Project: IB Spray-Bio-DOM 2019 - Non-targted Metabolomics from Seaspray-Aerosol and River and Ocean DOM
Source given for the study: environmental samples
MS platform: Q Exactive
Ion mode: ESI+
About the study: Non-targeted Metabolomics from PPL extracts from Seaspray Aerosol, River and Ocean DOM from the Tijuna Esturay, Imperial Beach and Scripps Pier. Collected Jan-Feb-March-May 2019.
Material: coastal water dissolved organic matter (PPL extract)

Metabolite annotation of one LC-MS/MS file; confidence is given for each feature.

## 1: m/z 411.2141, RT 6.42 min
127.0728	6
135.0806	18 "C9H11O+"
139.0729	21
140.0806	5
151.0730	5
165.0886	10 "C6H9N6+"
183.0992	25 "C6H11N6O+"
277.1412	12 "C12H17N6O2+"
393.2025	6
411.2147	100 "C21H27N6O3+ (precursor)"
Interpretation: Ion C21H27N6O3+, likely [M+H]+ of C21H26N6O3; structure open. Likely class: Benzene and substituted derivatives.
Chance of each structure for C21H26N6O3 [M+H]+: 21% CC(C)(c1ccc(O)cc1)c1ccc(OCC(O)CNc2nc(N)nc(N)n2)cc1 (in silico); 79% not listed

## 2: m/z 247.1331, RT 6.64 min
109.0286	100 "C6H5O2+"
133.1014	12 "C10H13+"
151.1121	11 "C10H15O+ (C5H4O2 lost)"
159.1170	6 "C12H15+ (C3H4O3 lost)"
179.1068	7 "C11H15O2+ (C4H4O lost)"
187.1117	9 "C13H15O+ (C2H4O2 lost)"
191.0699	6 "C11H11O3+ (C4H8 lost)"
201.1277	8 "C14H17O+ (CH2O2 lost)"
229.1228	8 "C15H17O2+ (H2O lost)"
247.1324	51 "C15H19O3+ (precursor)"
Interpretation: Ion formula C15H19O3+; adduct and structure open.

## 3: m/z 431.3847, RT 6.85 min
81.0701	12 "C6H9+"
95.0856	14 "C7H11+"
109.1013	12 "C8H13+"
306.3161	10 "C21H40N+"
324.3264	24 "C21H42NO+"
365.3532	6 "C23H45N2O+ (CH6O3 lost)"
377.3533	13 "C24H45N2O+ (3 H2O lost)"
395.3638	100 "C24H47N2O2+ (2 H2O lost)"
413.3742	59 "C24H49N2O3+ (H2O lost)"
431.3847	55 "C24H51N2O4+ (precursor)"
Interpretation: Ion C24H51N2O4+, likely [M+H]+ of C24H50N2O4; structure open.

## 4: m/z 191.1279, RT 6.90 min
103.0391	22 "C4H7O3+ (C5H12O lost)"
105.0700	5 "C8H9+ (CH10O4 lost)"
107.0856	5 "C8H11+ (CH8O4 lost)"
117.0548	100 "C5H9O3+ (C4H10O lost)"
131.0856	8
145.0650	6
145.1013	11
149.0963	9
163.1119	5
173.0963	6
Interpretation: Ion C9H19O4+, likely [M+H]+ of C9H18O4; structure open.

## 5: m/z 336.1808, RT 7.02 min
199.1121	9 "C14H15O+"
213.1280	12 "C15H17O+"
241.1231	28 "C16H17O2+ (C2H9NO3 lost)"
255.1385	39 "C17H19O2+ (CH7NO3 lost)"
259.1333	16 "C16H19O3+ (C2H7NO2 lost)"
283.1337	15 "C18H19O3+ (2 H2O + NH3 lost)"
300.1609	10
301.1441	100 "C18H21O4+ (H2O + NH3 lost)"
319.1546	95 "C18H23O5+ (NH3 lost)"
336.1848	18 "C18H26NO5+ (precursor)"
Interpretation: Ion C18H26NO5+, likely [M+NH4]+ of C18H22O5; structure open.

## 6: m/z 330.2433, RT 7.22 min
95.0858	2 "C7H11+"
97.0650	1 "C6H9O+"
102.0552	6 "C4H8NO2+"
107.0493	1 "C7H7O+"
113.0963	2 "C7H13O+"
135.0807	17 "C9H11O+"
155.1069	10 "C9H15O2+"
214.1594	4 "C15H20N+"
229.1831	7 "C16H23N+•"
330.2436	100 "C21H32NO2+ (precursor)"
Interpretation: Ion formula C21H32NO2+; adduct and structure open.

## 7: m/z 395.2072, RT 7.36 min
107.0859	82 "C8H11+"
109.0651	75 "C7H9O+"
119.0858	100 "C9H11+"
133.1015	98 "C10H13+"
135.0807	94 "C9H11O+"
173.0965	74 "C12H13O+"
257.1541	76 "C17H21O2+"
331.1916	82 "C20H27O4+ (CH2O2 + H2O lost)"
359.1870	84
377.1995	87
Interpretation: Best ion formula, uncertain: C21H31O7+.

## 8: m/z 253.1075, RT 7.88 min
133.1014	10 "C10H13+"
147.1171	9 "C11H15+"
175.1120	10 "C12H15O+ (CH2O4 lost)"
193.0862	19 "C11H13O3+ (C2H4O2 lost)"
193.1226	11
207.1383	11
211.0969	100 "C11H15O4+ (C2H2O lost)"
221.1176	24
235.1332	11
253.1075	36 "C13H17O5+ (precursor)"
Interpretation: Ion formula C13H17O5+; adduct and structure open.

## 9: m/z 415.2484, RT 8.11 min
121.1014	6 "C9H13+"
125.0600	11 "C7H9O2+"
145.1014	7 "C11H13+"
163.1121	100 "C11H15O+"
167.0706	37 "C9H11O3+"
181.1227	5 "C11H17O2+"
205.1227	19 "C13H17O2+"
223.1333	41 "C13H19O3+"
Interpretation: Ion formula C25H35O5+; adduct and structure open.

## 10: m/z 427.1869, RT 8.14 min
135.0806	8 "C9H11O+"
147.0807	5 "C10H11O+"
161.0964	8 "C11H13O+"
173.0964	24 "C12H13O+"
234.1130	100 "C13H16NO3+"
427.1849	11 "C23H27N2O6+ (precursor)"
Interpretation: Ion formula C23H27N2O6+; adduct and structure open.

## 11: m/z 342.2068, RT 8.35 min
97.0650	5 "C6H9O+"
105.0701	9 "C8H9+"
119.0858	7 "C9H11+"
135.0807	17 "C9H11O+"
139.0756	7 "C8H11O2+"
147.1172	10 "C11H15+"
175.1121	100 "C12H15O+"
293.1393	6
307.1662	7
342.2079	70 "C21H28NO3+ (precursor)"
Interpretation: Ion C21H28NO3+, likely [M+NH4]+ of C21H24O3; structure open.

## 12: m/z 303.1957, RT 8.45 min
111.0804	9 "C7H11O+"
157.1011	7 "C12H13+"
209.0446	11
215.1073	7 "C14H15O2+ (C5H12O lost)"
243.1377	8 "C16H19O2+ (C3H8O lost)"
257.1540	11 "C17H21O2+ (C2H6O lost)"
275.1279	8
285.1490	11
285.1857	13 "C19H25O2+ (H2O lost)"
303.1959	100 "C19H27O3+ (precursor)"
Interpretation: Ion formula C19H27O3+; adduct and structure open.

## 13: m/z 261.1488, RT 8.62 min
145.1013	8 "C11H13+"
159.1171	10 "C12H15+"
173.0962	8 "C12H13O+ (C4H8O2 lost)"
173.1329	8 "C13H17+ (C3H4O3 lost)"
187.1121	35 "C13H15O+ (C3H6O2 lost)"
201.0912	9 "C13H13O2+ (C3H8O lost)"
201.1276	22 "C14H17O+ (C2H4O2 lost)"
215.1433	10 "C15H19O+ (CH2O2 lost)"
243.1381	13 "C16H19O2+ (H2O lost)"
261.1500	100 "C16H21O3+ (precursor)"
Interpretation: Ion formula C16H21O3+; adduct and structure open.

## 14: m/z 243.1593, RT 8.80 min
81.0701	13 "C6H9+"
95.0856	11 "C7H11+"
123.1169	11 "C9H15+"
133.1013	16 "C10H13+"
147.1170	45 "C11H15+ (C2H8O4 lost)"
151.1120	20 "C10H15O+ (C3H8O3 lost)"
165.1276	62 "C11H17O+ (C2H6O3 lost)"
175.1120	25 "C12H15O+ (CH8O3 lost)"
193.1225	100 "C12H17O2+ (CH6O2 lost)"
225.1485	35 "C13H21O3+ (H2O lost)"
Interpretation: Level 3: related to the [M+H]+ ion of Methyl jasmonate, CCC=CCC1C(=O)CCC1CC(=O)OC, with +H2O (+18.0106 Da). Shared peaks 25, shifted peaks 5. Ion formula C13H23O4+. The link is tentative.

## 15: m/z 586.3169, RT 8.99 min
107.0493	6 "C7H7O+"
112.0759	2 "C6H10NO+"
130.0865	2 "C6H12NO2+"
131.0705	6 "C6H11O3+"
133.0651	3 "C9H9O+"
135.0806	37 "C9H11O+"
267.1384	14 "C18H19O2+"
340.1917	4 "C21H26NO3+"
358.2017	8 "C21H28NO4+"
586.3176	100 "C36H44NO6+ (precursor)"
Interpretation: Ion C36H44NO6+, likely [M+H]+ of C36H43NO6; structure open. Likely class: Benzene and substituted derivatives.
Chance of each structure for C36H43NO6 [M+H]+: 18% CC(C)(c1ccc(O)cc1)c1ccc(OCC(O)CNCC(O)COc2ccc(C(C)(C)c3ccc(O)cc3)cc2)cc1 (in silico); 82% not listed

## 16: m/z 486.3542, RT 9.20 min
81.0702	8 "C6H9+"
84.0810	78 "C5H10N+"
129.1024	50 "C6H13N2O+"
130.0500	24 "C5H8NO3+"
130.0865	48 "C6H12NO2+"
147.1130	50 "C6H15N2O2+"
195.1135	22 "C10H15N2O2+"
213.1241	15 "C10H17N2O3+"
240.1342	9 "C11H18N3O3+"
486.3553	100 "C25H48N3O6+ (precursor)"
Interpretation: Ion C25H48N3O6+, likely [M+H]+ of C25H47N3O6; structure open. Likely class: Carboxylic acids and derivatives.
Chance of each structure for C25H47N3O6 [M+H]+: 16% CCCCCCCCCCCCCC(=O)NC(CCC(=O)NCCCCC(N)C(=O)O)C(=O)O; 4% CCCCCCCCCCCCCC(=O)NC(CCC(=O)NC(CCCCN)C(=O)O)C(=O)O (in silico); 80% not listed

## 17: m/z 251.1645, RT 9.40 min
107.0857	46 "C8H11+"
109.1014	52 "C8H13+"
135.0806	47 "C9H11O+"
159.1171	40 "C12H15+ (C3H8O3 lost)"
173.1328	48 "C13H17+ (C2H6O3 lost)"
177.0914	51 "C11H13O2+ (C4H10O lost)"
191.1433	85 "C13H19O+ (C2H4O2 lost)"
219.1383	79 "C14H19O2+ (CH4O lost)"
233.1541	81 "C15H21O2+ (H2O lost)"
251.1653	100 "C15H23O3+ (precursor)"
Interpretation: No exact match. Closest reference: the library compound, CC(C(=O)O)=C1CCC2(C)CCC(=O)C(C)C2C1=O ([M+H]+ 265.1434), shifted by -13.9793 (+H2 -O). 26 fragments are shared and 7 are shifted. Likely C15H22O3, observed as [M+H]+. Likely change: a carbonyl reduced to CH2. The formula is firmer than the structure.

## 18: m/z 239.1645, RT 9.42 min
89.0599	20
95.0857	18 "C7H11+"
119.0857	23 "C9H11+"
147.1169	23 "C11H15+ (C3H8O3 lost)"
161.1327	43 "C12H17+ (C2H6O3 lost)"
179.1433	60 "C12H19O+ (C2H4O2 lost)"
189.1275	31 "C13H17O+ (CH6O2 lost)"
207.1383	100 "C13H19O2+ (CH4O lost)"
221.1539	19 "C14H21O2+ (H2O lost)"
239.1641	41 "C14H23O3+ (precursor)"
Interpretation: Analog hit: Methyl jasmonate | CCC=CCC1C(=O)CCC1CC(=O)OC | [M+H]+ | delta +14.0157 | +CH2. (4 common, 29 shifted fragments) That gives C14H22O3 ([M+H]+). Likely change: one more CH2 (methylated form or homolog). The scaffold is a hypothesis.

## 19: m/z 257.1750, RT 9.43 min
95.0856	13 "C7H11+"
103.9967	14
119.0857	14 "C9H11+"
147.1171	16 "C11H15+"
161.1327	42 "C12H17+ (C2H8O4 lost)"
179.1432	57 "C12H19O+ (C2H6O3 lost)"
189.1276	23 "C13H17O+ (CH8O3 lost)"
207.1383	100 "C13H19O2+ (CH6O2 lost)"
216.1220	18
239.1643	30 "C14H23O3+ (H2O lost)"
Interpretation: Ion formula C14H25O4+; adduct and structure open.

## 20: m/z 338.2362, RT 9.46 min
81.0701	15 "C6H9+"
83.0859	8 "C6H11+"
95.0857	17 "C7H11+"
105.9961	9 "C2H4NO2S+"
109.1013	14 "C8H13+"
124.0065	66 "C2H6NO3S+"
238.2535	12 "C16H32N+ (H4O4S lost)"
303.1959	11
320.2260	100 "C16H34NO3S+ (H2O lost)"
338.2379	28 "C16H36NO4S+ (precursor)"
Interpretation: Ion C16H36NO4S+, likely [M+H]+ of C16H35NO4S; structure open. Likely class: Organic sulfonic acids and derivatives.
Chance of each structure for C16H35NO4S [M+H]+: 14% CCCCCCCCCCCCCC(O)C(N)CS(=O)(=O)O (in silico); 4% CCCCCCCCCCCCC(O)CC(N)CS(=O)(=O)O (in silico); 82% not listed

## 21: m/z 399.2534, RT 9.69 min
95.0493	20 "C6H7O+"
119.0857	20 "C9H11+"
145.1014	22 "C11H13+"
151.0756	42 "C9H11O2+"
173.0964	28 "C12H13O+"
173.1328	18 "C13H17+"
189.1278	17 "C13H17O+"
201.1276	46 "C14H17O+"
207.1380	30 "C13H19O2+"
381.2434	100 "C25H33O3+ (H2O lost)"
Interpretation: Ion C25H35O4+, likely [M+H]+ of C25H34O4; structure open.

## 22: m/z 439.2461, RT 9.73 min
81.0702	12 "C6H9+"
85.1014	9 "C6H13+"
95.0857	19 "C7H11+"
97.1013	8 "C7H13+"
98.9843	14 "H4O4P+"
109.1014	11 "C8H13+"
155.0106	49 "C3H8O5P+"
211.2059	7 "C14H27O+"
285.2430	100 "C17H33O3+"
421.2361	10 "C20H38O7P+ (H2O lost)"
Interpretation: Ion formula C20H40O8P+; adduct and structure open.

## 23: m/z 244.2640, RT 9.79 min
83.0858	11 "C6H11+"
97.1014	9 "C7H13+"
226.2534	100 "C15H32N+ (H2O lost)"
227.2010	4
244.2640	16 "C15H34NO+ (precursor)"
Interpretation: Ion formula C15H34NO+; adduct and structure open.

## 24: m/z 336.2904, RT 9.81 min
81.0702	5 "C6H9+"
98.0966	48 "C6H12N+"
116.1072	46 "C6H14NO+"
117.0548	18
161.0596	4
287.1642	6
305.1779	5
318.2783	10
319.1918	4
336.2909	100 "C21H38NO2+ (precursor)"
Interpretation: Ion C21H38NO2+, likely [M+H]+ of C21H37NO2; structure open.

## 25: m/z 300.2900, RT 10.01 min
81.0701	1 "C6H9+"
85.1014	2 "C6H13+"
89.0599	1
95.0857	1 "C7H11+"
100.0759	1 "C5H10NO+"
104.0707	20 "C4H10NO2+"
109.1013	1 "C8H13+"
265.2188	2
282.2797	11 "C18H36NO+ (H2O lost)"
300.2904	100 "C18H38NO2+ (precursor)"
Interpretation: Ion C18H38NO2+, likely [M+H]+ of C18H37NO2; structure open.

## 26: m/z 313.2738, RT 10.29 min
81.0701	19 "C6H9+"
83.0857	16 "C6H11+"
85.1013	25 "C6H13+"
95.0856	31 "C7H11+"
97.1013	10 "C7H13+"
109.1013	17 "C8H13+"
123.1169	8 "C9H15+"
239.2373	5 "C16H31O+ (C3H6O2 lost)"
257.2477	8 "C16H33O2+ (C3H4O lost)"
313.2740	100 "C19H37O3+ (precursor)"
Interpretation: Ion formula C19H37O3+; adduct and structure open.

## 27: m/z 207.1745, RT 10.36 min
81.0701	7 "C6H9+"
95.0857	8 "C7H11+"
107.0857	7 "C8H11+"
109.1014	14 "C8H13+ (C6H10O lost)"
119.0857	7 "C9H11+ (C5H12O lost)"
123.1170	7 "C9H15+ (C5H8O lost)"
133.1014	9 "C10H13+ (C4H10O lost)"
147.1172	7 "C11H15+ (C3H8O lost)"
189.1641	10 "C14H21+ (H2O lost)"
207.1747	100 "C14H23O+ (precursor)"
Interpretation: Ion formula C14H23O+; adduct and structure open.

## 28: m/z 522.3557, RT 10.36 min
86.0966	17 "C5H12N+"
104.1071	74 "C5H14NO+"
125.0000	7 "C2H6O4P+"
184.0736	100 "C5H15NO4P+"
504.3456	7 "C26H51NO6P+ (H2O lost)"
522.3578	17 "C26H53NO7P+ (precursor)"
Interpretation: [M+H]+ of LPC 18:1, C26H52NO7P (rule-based lipid annotation).

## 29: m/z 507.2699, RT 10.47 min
81.0701	6 "C6H9+"
95.0857	8 "C7H11+"
109.1013	5 "C8H13+"
176.9926	42 "C3H7NaO5P+"
195.0032	87 "C3H9NaO6P+"
269.0404	7 "C6H15NaO8P+"
313.2742	54 "C19H37O3+"
415.2230	15 "C19H37NaO6P+ (C3H8O3 lost)"
489.2587	9 "C22H43NaO8P+ (H2O lost)"
507.2695	100 "C22H45NaO9P+ (precursor)"
Interpretation: Lipid LPG 16:0 (C22H45O9P, [M+Na]+); chains and positions are not fixed.

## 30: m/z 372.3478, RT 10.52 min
81.0701	20 "C6H9+"
83.0858	25 "C6H11+"
88.0759	100
95.0857	25 "C7H11+"
97.1013	28 "C7H13+"
106.0865	27
109.1014	19 "C8H13+"
111.1170	17 "C8H15+"
311.2950	49 "C20H39O2+ (C2H7NO lost)"
372.3473	44 "C22H46NO3+ (precursor)"
Interpretation: Ion formula C22H46NO3+; adduct and structure open.

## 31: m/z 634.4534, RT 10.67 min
85.1014	20 "C6H13+"
87.0442	19 "C4H7O2+"
89.0599	100 "C4H9O2+"
121.0651	21 "C8H9O+"
133.0861	66 "C6H13O3+"
147.0804	14 "C10H11O+"
177.1124	20 "C8H17O4+"
184.0740	25 "C9H12O4+•"
247.2063	23 "C17H27O+"
291.2318	35 "C19H31O2+"
Interpretation: Ion formula C33H64NO10+; adduct and structure open. Likely class: Phenol ethers.

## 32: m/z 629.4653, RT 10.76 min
79.0545	11 "C6H7+"
81.0701	17 "C6H9+"
83.0858	12 "C6H11+"
91.0544	10 "C7H7+"
95.0856	16 "C7H11+"
97.1013	10 "C7H13+"
250.2170	28 "C16H28NO+"
262.2533	84 "C18H32N+"
470.4363	100 "C32H56NO+"
488.4469	100 "C32H58NO2+"
Interpretation: Ion C34H66N2O6P+, likely [M+H]+ of C34H65N2O6P; structure open. Likely class: Organic phosphoric acids and derivatives.

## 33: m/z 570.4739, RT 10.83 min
89.0599	6
90.0551	100 "C3H8NO2+"
109.1013	6 "C8H13+"
121.1013	5 "C9H13+"
133.0861	5
135.1169	5 "C10H15+"
149.1327	5 "C11H17+"
252.2323	6 "C16H30NO+"
312.2537	48 "C18H34NO3+"
330.2643	11 "C18H36NO4+"
Interpretation: Ion formula C33H64NO6+; adduct and structure open. Likely class: Carboxylic acids and derivatives.

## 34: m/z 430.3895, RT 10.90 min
311.2948	100 "C20H39O2+"
430.3889	24 "C25H52NO4+ (precursor)"
Interpretation: Ion formula C25H52NO4+; adduct and structure open.

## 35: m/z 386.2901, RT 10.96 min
84.0446	36 "C4H6NO+"
95.0856	8 "C7H11+"
98.0602	27 "C5H8NO+"
116.0707	61 "C5H10NO2+"
135.1169	6
144.0657	100 "C6H10NO3+"
158.0814	30 "C7H12NO3+"
159.0654	7 "C7H11O4+"
176.0919	69 "C7H14NO4+"
386.2957	15
Interpretation: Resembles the [M+H]+ spectrum of aminoadipic-acid-C14:0 (CCCCCCCCCCCCCC(=O)NC(CCCC(=O)O)C(=O)O, m/z 372.2744); the precursor differs by +CH2. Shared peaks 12, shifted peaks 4. That gives C21H39NO5 ([M+H]+). Likely change: one more CH2 (methylated form or homolog).

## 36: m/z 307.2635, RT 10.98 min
81.0702	75 "C6H9+"
83.0858	64 "C6H11+"
95.0857	100 "C7H11+"
97.1014	47 "C7H13+"
107.0857	45 "C8H11+"
109.1014	88 "C8H13+"
121.1014	40 "C9H13+"
123.1170	59 "C9H15+"
135.1170	50 "C10H15+"
149.1327	40 "C11H17+"
Interpretation: Ion formula C20H35O2+; adduct and structure open.

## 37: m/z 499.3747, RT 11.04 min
84.0446	21 "C4H6NO+"
86.0966	27 "C5H12N+"
144.0657	100 "C6H10NO3+"
146.1177	22 "C7H16NO2+"
184.1335	13 "C10H18NO2+"
211.1446	9 "C11H19N2O2+"
212.1285	22 "C11H18NO3+"
271.1656	25 "C13H23N2O4+"
289.1765	7 "C13H25N2O5+"
354.2643	6 "C20H36NO4+"
Interpretation: Ion C27H51N2O6+, likely [M+H]+ of C27H50N2O6; structure open. Likely class: Carboxylic acids and derivatives.

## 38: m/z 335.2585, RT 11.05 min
81.0702	6 "C6H9+"
95.0856	8 "C7H11+"
107.0856	9 "C8H11+"
109.1013	7 "C8H13+"
121.1013	7 "C9H13+"
135.1170	7 "C10H15+"
191.1433	8 "C13H19O+"
275.2374	23 "C19H31O+ (C2H4O2 lost)"
303.2322	100 "C20H31O2+ (CH4O lost)"
335.2560	10 "C21H35O3+ (precursor)"
Interpretation: Ion C21H35O3+, likely [M+H]+ of C21H34O3; structure open.
